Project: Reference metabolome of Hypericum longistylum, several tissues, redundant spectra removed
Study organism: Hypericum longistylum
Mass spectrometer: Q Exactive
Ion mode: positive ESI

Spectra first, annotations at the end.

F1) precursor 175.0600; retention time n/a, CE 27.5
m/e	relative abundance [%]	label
175.0605	6	C7H11O5+ (precursor)
157.0863	3
133.1011	8
119.0857	5
111.0807	12
105.0702	4
98.9846	12
97.0289	7	C5H5O2+ (loss of C2H6O3)
91.0546	3
87.0446	3
85.0289	3
83.0861	38
71.0135	3
70.0658	5
69.0706	10	C5H9+
69.0342	100	C4H5O+
61.0292	3
55.0550	14	C4H7+
F2) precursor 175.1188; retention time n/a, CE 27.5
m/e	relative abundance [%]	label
175.1189	34	C6H15N4O2+ (precursor)
158.0923	10	C6H12N3O2+ (loss of NH3)
130.0975	15	C5H12N3O+ (loss of CH3NO)
116.0708	31	C5H10NO2+ from *CCCC(N)C(=O)O
112.0872	4	C5H10N3+ (loss of CH5NO2)
112.0761	3
72.0814	5	C4H10N+
71.0500	2	C4H7O+
70.0658	100	C4H8N+
60.0564	40
F3) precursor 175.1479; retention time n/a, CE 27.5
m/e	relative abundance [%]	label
175.1480	71	C13H19+ (precursor)
147.1167	15	C11H15+ (loss of C2H4)
145.1010	4
133.1012	49	C10H13+ (loss of C3H6)
131.0856	5	C10H11+ (loss of C3H8)
119.0857	100	C9H11+ (loss of C4H8)
117.0701	3
107.0857	9	C8H11+ (loss of C5H8)
105.0702	34	C8H9+ (loss of C5H10)
98.9845	3
95.0860	14	C7H11+ (loss of C6H8)
93.0703	8	C7H9+ (loss of C6H10)
91.0547	12	C7H7+ (loss of C6H12)
81.0705	21	C6H9+ (loss of C7H10)
79.0548	4
69.0706	10	C5H9+
67.0550	4
55.0550	5	C4H7+
F4) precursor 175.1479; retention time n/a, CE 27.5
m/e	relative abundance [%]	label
175.1480	69	C13H19+ (precursor)
147.1165	16	C11H15+ (loss of C2H4)
133.1011	41	C10H13+ (loss of C3H6)
131.0855	4	C10H11+ (loss of C3H8)
120.0888	2
119.0856	100	C9H11+ (loss of C4H8)
117.0703	3
107.0857	10	C8H11+ (loss of C5H8)
105.0702	33	C8H9+ (loss of C5H10)
98.9844	4
95.0859	15	C7H11+ (loss of C6H8)
93.0704	7	C7H9+ (loss of C6H10)
91.0546	11	C7H7+ (loss of C6H12)
81.0704	20	C6H9+ (loss of C7H10)
79.0548	4
69.0706	9	C5H9+
67.0549	3
55.0551	5	C4H7+
F5) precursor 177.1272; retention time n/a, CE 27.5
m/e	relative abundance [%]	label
177.1273	100	C12H17O+ (precursor)
159.1167	31	C12H15+ (loss of H2O)
149.1327	5	C11H17+ (loss of CO)
144.0932	5
135.1167	5	C10H15+ (loss of C2H2O)
133.1011	6	C10H13+ (loss of C2H4O)
131.0855	10	C10H11+ (loss of C2H6O)
121.1012	8	C9H13+ (loss of C3H4O)
121.0649	51	C8H9O+ (loss of C4H8)
119.0857	5	C9H11+ (loss of C3H6O)
109.0650	10	C7H9O+ (loss of C5H8)
107.0858	12	C8H11+ (loss of C4H6O)
105.0701	12	C8H9+ (loss of C4H8O)
95.0860	4	C7H11+ (loss of C5H6O)
93.0703	21	C7H9+ (loss of C5H8O)
91.0546	7	C7H7+ (loss of C5H10O)
81.0705	19	C6H9+ (loss of C6H8O)
69.0706	4	C5H9+
F6) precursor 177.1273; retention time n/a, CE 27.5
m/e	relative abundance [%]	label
177.1272	100	C12H17O+ (precursor)
159.1167	26	C12H15+ (loss of H2O)
149.1325	7	C11H17+ (loss of CO)
149.0960	14	C10H13O+ (loss of C2H4)
135.0804	8	C9H11O+ (loss of C3H6)
133.1011	6	C10H13+ (loss of C2H4O)
131.0856	15	C10H11+ (loss of C2H6O)
121.1013	15	C9H13+ (loss of C3H4O)
121.0649	48	C8H9O+ (loss of C4H8)
109.0650	11	C7H9O+ (loss of C5H8)
107.0859	19	C8H11+ (loss of C4H6O)
105.0702	16	C8H9+ (loss of C4H8O)
93.0703	28	C7H9+ (loss of C5H8O)
91.0547	14	C7H7+ (loss of C5H10O)
83.0134	11
81.0705	18	C6H9+ (loss of C6H8O)
79.0548	9	C6H7+ (loss of C6H10O)
69.0343	8	C4H5O+
F7) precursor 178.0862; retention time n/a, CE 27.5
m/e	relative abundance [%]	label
178.0863	4	C10H12NO2+ (precursor)
172.9521	4
147.0438	6	C9H7O2+ (loss of CH5N)
136.0756	100	C8H10NO+ (loss of C2H2O)
119.0493	24	C8H7O+ (loss of C2H5NO)
116.1072	9
91.0547	28	C7H7+ (loss of C3H5NO2)
56.9656	6
F8) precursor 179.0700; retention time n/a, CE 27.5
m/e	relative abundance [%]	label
179.0700	25	C10H11O3+ (precursor)
133.1011	2
123.0441	20	C7H7O2+ (loss of C3H4O)
105.0699	2
105.0337	100	C7H5O+ (loss of C3H6O2)
95.0495	7	C6H7O+ (loss of C4H4O2)
79.0548	18	C6H7+
57.0343	17	C3H5O+
53.0394	3
F9) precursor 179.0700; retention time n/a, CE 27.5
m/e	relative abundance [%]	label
179.0701	100	C10H11O3+ (precursor)
164.0468	6
161.0596	75	C10H9O2+ (loss of H2O)
151.0755	5	C9H11O2+ (loss of CO)
151.0385	3	C8H7O3+ (loss of C2H4)
137.0597	5	C8H9O2+ (loss of C2H2O)
133.1010	11
133.0647	11	C9H9O+ (loss of CH2O2)
133.0285	3	C8H5O2+ (loss of C2H6O)
123.0441	20	C7H7O2+ (loss of C3H4O)
120.0808	9
119.0854	3
115.0544	13	C9H7+ (loss of CH2O2 + H2O)
109.0651	4	C7H9O+ (loss of C3H2O2)
105.0701	12	C8H9+ (loss of C2H2O3)
91.0547	9	C7H7+ (loss of C3H4O3)
79.0548	4	C6H7+
68.9978	4	C3HO2+
F10) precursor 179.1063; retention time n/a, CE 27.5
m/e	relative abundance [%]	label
179.1066	16	C11H15O2+ (precursor)
161.1324	32
147.0439	9
137.0959	8	C9H13O+ (loss of C2H2O)
135.1167	12	C10H15+ (loss of CO2)
133.1011	100	C10H13+ (loss of CH2O2)
119.0857	47	C9H11+ (loss of C2H4O2)
109.1014	9	C8H13+ (loss of C3H2O2)
107.0858	10	C8H11+ (loss of C3H4O2)
105.0702	42	C8H9+ (loss of C3H6O2)
97.0652	8	C6H9O+ (loss of C5H6O)
95.0860	24	C7H11+ (loss of C4H4O2)
95.0496	8	C6H7O+ (loss of C5H8O)
93.0704	18	C7H9+ (loss of C4H6O2)
91.0547	26	C7H7+ (loss of C4H8O2)
81.0705	32	C6H9+ (loss of C5H6O2)
79.0548	11	C6H7+
67.0549	14	C5H7+
F11) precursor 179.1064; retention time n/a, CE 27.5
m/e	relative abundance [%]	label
179.1062	66	C11H15O2+ (precursor)
161.0960	41	C11H13O+ (loss of H2O)
161.0596	32
151.1116	33	C10H15O+ (loss of CO)
151.0388	38
147.0439	61
137.0596	38	C8H9O2+ (loss of C3H6)
133.1010	74	C10H13+ (loss of CH2O2)
133.0647	37	C9H9O+ (loss of C2H6O)
123.0441	100	C7H7O2+ (loss of C4H8)
119.0856	51	C9H11+ (loss of C2H4O2)
119.0493	41	C8H7O+ (loss of C3H8O)
105.0701	73	C8H9+ (loss of C3H6O2)
95.0496	47	C6H7O+ (loss of C5H8O)
93.0703	38	C7H9+ (loss of C4H6O2)
91.0546	52	C7H7+ (loss of C4H8O2)
81.0704	57	C6H9+ (loss of C5H6O2)
79.0548	37	C6H7+
F12) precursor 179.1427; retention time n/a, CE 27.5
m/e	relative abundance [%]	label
179.1428	49	C12H19O+ (precursor)
161.1324	46	C12H17+ (loss of H2O)
137.0961	7	C9H13O+ (loss of C3H6)
135.1167	17	C10H15+ (loss of C2H4O)
133.1011	100	C10H13+ (loss of C2H6O)
121.1014	9	C9H13+ (loss of C3H6O)
119.0857	49	C9H11+ (loss of C3H8O)
109.1014	8	C8H13+ (loss of C4H6O)
107.0859	11	C8H11+ (loss of C4H8O)
105.0702	41	C8H9+ (loss of C4H10O)
97.0651	11	C6H9O+ (loss of C6H10)
95.0860	35	C7H11+ (loss of C5H8O)
95.0495	8	C6H7O+ (loss of C6H12)
93.0703	22	C7H9+ (loss of C5H10O)
91.0547	26	C7H7+ (loss of C5H12O)
81.0704	41	C6H9+ (loss of C6H10O)
79.0548	15	C6H7+
67.0549	18	C5H7+
F13) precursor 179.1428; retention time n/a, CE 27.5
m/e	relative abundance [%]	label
179.1428	93	C12H19O+ (precursor)
161.1324	77	C12H17+ (loss of H2O)
135.1167	26	C10H15+ (loss of C2H4O)
133.1011	32	C10H13+ (loss of C2H6O)
121.1012	13	C9H13+ (loss of C3H6O)
119.0856	48	C9H11+ (loss of C3H8O)
107.0858	18	C8H11+ (loss of C4H8O)
105.0701	36	C8H9+ (loss of C4H10O)
99.0809	12	C6H11O+ (loss of C6H8)
97.0652	15	C6H9O+ (loss of C6H10)
95.0859	76	C7H11+ (loss of C5H8O)
93.0703	39	C7H9+ (loss of C5H10O)
91.0547	32	C7H7+ (loss of C5H12O)
81.0704	100	C6H9+ (loss of C6H10O)
79.0548	30	C6H7+
69.0706	12	C5H9+
67.0549	46	C5H7+
55.0551	12	C4H7+
F14) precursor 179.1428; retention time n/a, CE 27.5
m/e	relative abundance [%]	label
179.1427	43	C12H19O+ (precursor)
161.1323	36	C12H17+ (loss of H2O)
161.0959	7
135.1167	12	C10H15+ (loss of C2H4O)
133.1011	100	C10H13+ (loss of C2H6O)
121.1012	7	C9H13+ (loss of C3H6O)
119.0856	46	C9H11+ (loss of C3H8O)
109.1014	9	C8H13+ (loss of C4H6O)
107.0857	10	C8H11+ (loss of C4H8O)
105.0701	40	C8H9+ (loss of C4H10O)
97.0651	9	C6H9O+ (loss of C6H10)
95.0859	29	C7H11+ (loss of C5H8O)
95.0495	8	C6H7O+ (loss of C6H12)
93.0703	20	C7H9+ (loss of C5H10O)
91.0546	26	C7H7+ (loss of C5H12O)
81.0704	34	C6H9+ (loss of C6H10O)
79.0548	13	C6H7+
67.0549	14	C5H7+
F15) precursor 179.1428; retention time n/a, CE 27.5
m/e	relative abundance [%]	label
179.1429	72	C12H19O+ (precursor)
161.1324	55	C12H17+ (loss of H2O)
147.0439	12
135.1168	14	C10H15+ (loss of C2H4O)
133.1012	26	C10H13+ (loss of C2H6O)
121.1013	10	C9H13+ (loss of C3H6O)
119.0857	36	C9H11+ (loss of C3H8O)
109.1014	13	C8H13+ (loss of C4H6O)
107.0857	11	C8H11+ (loss of C4H8O)
105.0702	28	C8H9+ (loss of C4H10O)
97.0652	13	C6H9O+ (loss of C6H10)
95.0859	90	C7H11+ (loss of C5H8O)
93.0703	26	C7H9+ (loss of C5H10O)
91.0547	26	C7H7+ (loss of C5H12O)
81.0705	100	C6H9+ (loss of C6H10O)
79.0549	24	C6H7+
71.0498	10	C4H7O+
67.0550	40	C5H7+
F16) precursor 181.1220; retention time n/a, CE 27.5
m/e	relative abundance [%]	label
181.1221	47	C11H17O2+ (precursor)
163.1116	100	C11H15O+ (loss of H2O)
145.1010	13	C11H13+ (loss of 2 H2O)
135.1166	9	C10H15+ (loss of CH2O2)
134.9963	13
125.0598	100	C7H9O2+ (loss of C4H8)
121.1013	34	C9H13+ (loss of C2H4O2)
116.9860	11
107.0858	11	C8H11+ (loss of C3H6O2)
98.9758	8
97.0652	33	C6H9O+ (loss of C5H8O)
95.0496	20	C6H7O+ (loss of C5H10O)
93.0704	11	C7H9+ (loss of C4H8O2)
83.0497	59	C5H7O+ (loss of C6H10O)
81.0706	6	C6H9+
81.0341	7	C5H5O+
79.0547	12	C6H7+
57.0707	28	C4H9+
F17) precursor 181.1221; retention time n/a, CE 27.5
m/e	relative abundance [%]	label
181.1222	100	C11H17O2+ (precursor)
163.1117	27	C11H15O+ (loss of H2O)
145.1010	9	C11H13+ (loss of 2 H2O)
139.0756	6	C8H11O2+ (loss of C3H6)
135.1169	36	C10H15+ (loss of CH2O2)
123.0806	4	C8H11O+ (loss of C3H6O)
121.1013	51	C9H13+ (loss of C2H4O2)
121.0652	3	C8H9O+ (loss of C3H8O)
119.0858	4	C9H11+ (loss of C2H6O2)
116.9862	4
107.0858	24	C8H11+ (loss of C3H6O2)
105.0702	4	C8H9+ (loss of C3H8O2)
98.9757	5
95.0860	11	C7H11+ (loss of C4H6O2)
93.0704	17	C7H9+ (loss of C4H8O2)
81.0706	6	C6H9+
79.0549	6	C6H7+
69.0707	3	C5H9+
F18) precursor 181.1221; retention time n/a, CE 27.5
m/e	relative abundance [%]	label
181.1221	45	C11H17O2+ (precursor)
163.1116	25	C11H15O+ (loss of H2O)
163.0383	8
145.1010	17	C11H13+ (loss of 2 H2O)
135.1167	16	C10H15+ (loss of CH2O2)
134.9965	11
123.0806	9	C8H11O+ (loss of C3H6O)
121.1013	100	C9H13+ (loss of C2H4O2)
121.0650	10	C8H9O+ (loss of C3H8O)
116.9860	15
109.1013	7	C8H13+ (loss of C3H4O2)
107.0858	16	C8H11+ (loss of C3H6O2)
105.0701	16	C8H9+ (loss of C3H8O2)
98.9758	13
93.0703	25	C7H9+ (loss of C4H8O2)
91.0547	10	C7H7+ (loss of C4H10O2)
81.0705	12	C6H9+
79.0548	17	C6H7+
F19) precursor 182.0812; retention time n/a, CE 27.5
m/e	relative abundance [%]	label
182.0811	15	C9H12NO3+ (precursor)
177.0072	10
165.0546	35	C9H9O3+ (loss of NH3)
147.0438	16	C9H7O2+ (loss of H2O + NH3)
136.0756	100	C8H10NO+ (loss of CH2O2)
131.0189	10
123.0442	46	C7H7O2+ (loss of C2H5NO)
122.0602	8
119.0493	34	C8H7O+ (loss of CH5NO2)
119.0188	15
116.9861	9
98.9757	9
95.0496	13	C6H7O+ (loss of C3H5NO2)
91.0547	26	C7H7+ (loss of C2H5NO3)
85.0290	9
73.0291	8
69.0342	9
56.9656	18
F20) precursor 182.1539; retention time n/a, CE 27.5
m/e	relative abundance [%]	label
182.1540	100	C11H20NO+ (precursor)
153.1274	10	C10H17O+ (loss of CH3N)
151.1117	10	C10H15O+ (loss of CH5N)
138.1277	14	C9H16N+ (loss of C2H4O)
135.1168	14	C10H15+ (loss of CH5NO)
133.1012	26	C10H13+ (loss of CH7NO)
126.0915	11	C7H12NO+ (loss of C4H8)
123.1169	6	C9H15+ (loss of C2H5NO)
114.0916	14	C6H12NO+ (loss of C5H8)
109.1015	38	C8H13+ (loss of C3H7NO)
107.0859	13	C8H11+ (loss of C3H9NO)
105.0703	10	C8H9+ (loss of C3H11NO)
93.0704	8	C7H9+ (loss of C4H11NO)
84.0815	6	C5H10N+ (loss of C6H10O)
81.0705	14	C6H9+
69.0706	47	C5H9+
67.0550	13	C5H7+
58.0296	22	C2H4NO+

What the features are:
F1 (175.0600): Ion formula C7H11O5+; adduct and structure open.
Structure candidates for C7H12O6 [M+H-H2O]+, most likely first: 0.10 CC(=O)OC1C(CO)OC(O)C1O; 0.07 [(2R,3S,4R)-2,3,4-trihydroxy-5-oxopentyl] acetate, CC(=O)OCC(O)C(O)C(O)C=O; 0.03 CC(=O)OC1C(O)OC(CO)C1O; 0.80 something else
F2 (175.1188): Arginine, C6H14N4O2, [M+H]+, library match (level 2). SMILES N=C(N)NCCCC(N)C(=O)O
F3 (175.1479): Ion formula C13H19+; adduct and structure open.
Structure candidates for C13H20O [M+H-H2O]+, most likely first: 0.12 2,5,5-trimethyl-1,3,6,7-tetrahydronaphthalen-2-ol, CC1(O)CC=C2C(=CCCC2(C)C)C1; 0.03 CC1=CC2=CC(O)CC(C)(C)C2CC1 (in silico); 0.85 something else
F4 (175.1479): Ion formula C13H19+; adduct and structure open.
Structure candidates for C13H20O [M+H-H2O]+, most likely first: 0.12 2,5,5-trimethyl-1,3,6,7-tetrahydronaphthalen-2-ol, CC1(O)CC=C2C(=CCCC2(C)C)C1; 0.03 CC1=CC2=CC(O)CC(C)(C)C2CC1 (in silico); 0.85 something else
F5 (177.1272): Ion formula C12H17O+; adduct and structure open.
F6 (177.1273): Ion formula C12H17O+; adduct and structure open.
F7 (178.0862): Ion formula C10H12NO2+; adduct and structure open.
F8 (179.0700): Ion formula C10H11O3+; adduct and structure open.
Structure candidates, most likely first: 0.08 oxiran-2-ylmethyl benzoate, O=C(OCC1CO1)c1ccccc1 as [M+H]+; 0.05 2,3-dihydroxypropyl benzoate, O=C(OCC(O)CO)c1ccccc1 as [M+H-H2O]+; 0.03 O=C(OCC=CO)c1ccccc1 as [M+H]+ (in silico); 0.84 something else
F9 (179.0700): Precursor ion composition C10H11O3+; no structure assigned.
F10 (179.1063): Likely formula C11H14O2 ([M+H]+, ion C11H15O2+).
Structure candidates, most likely first: 0.19 Loliolide, CC1(C)CC(O)CC2(C)OC(=O)C=C12 as [M+H-H2O]+; 0.04 4a,7-dimethyl-6,8a-dihydro-5H-chromen-2-one, CC1=CC2OC(=O)C=CC2(C)CC1 as [M+H]+; 0.77 something else
F11 (179.1064): Ion formula C11H15O2+; adduct and structure open.
F12 (179.1427): Ion formula C12H19O+; adduct and structure open.
Structure candidates for C12H18O [M+H]+, most likely first: 0.11 2-(cyclohexen-1-yl)cyclohexan-1-one, O=C1CCCCC1C1=CCCCC1; 0.89 something else
F13 (179.1428): Level 3: related to the [M+H-2H2O]+ ion of 12-Hydroxy lauric acid, O=C(O)CCCCCCCCCCCO, with -H2 (-2.0157 Da). That gives C12H19O+. The link is tentative.
F14 (179.1428): Ion formula C12H19O+; adduct and structure open.
F15 (179.1428): Level 3: related to the [M+H-2H2O]+ ion of 12-Hydroxy lauric acid, O=C(O)CCCCCCCCCCCO, with -H2 (-2.0157 Da). That gives C12H19O+. The scaffold is a hypothesis.
F16 (181.1220): Ion formula C11H17O2+; adduct and structure open.
F17 (181.1221): Neutral formula C11H16O2 ([M+H]+); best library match Dihydroactinidiolide, SMILES CC1(C)CCCC2(C)OC(=O)C=C12.
F18 (181.1221): Ion formula C11H17O2+; adduct and structure open.
F19 (182.0812): [M+H]+ of C9H11NO3. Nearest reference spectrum Tyrosine, NC(Cc1ccc(O)cc1)C(=O)O; the fit is partial, so an isomer is as likely.
F20 (182.1539): Likely formula C11H19NO ([M+H]+, ion C11H20NO+).
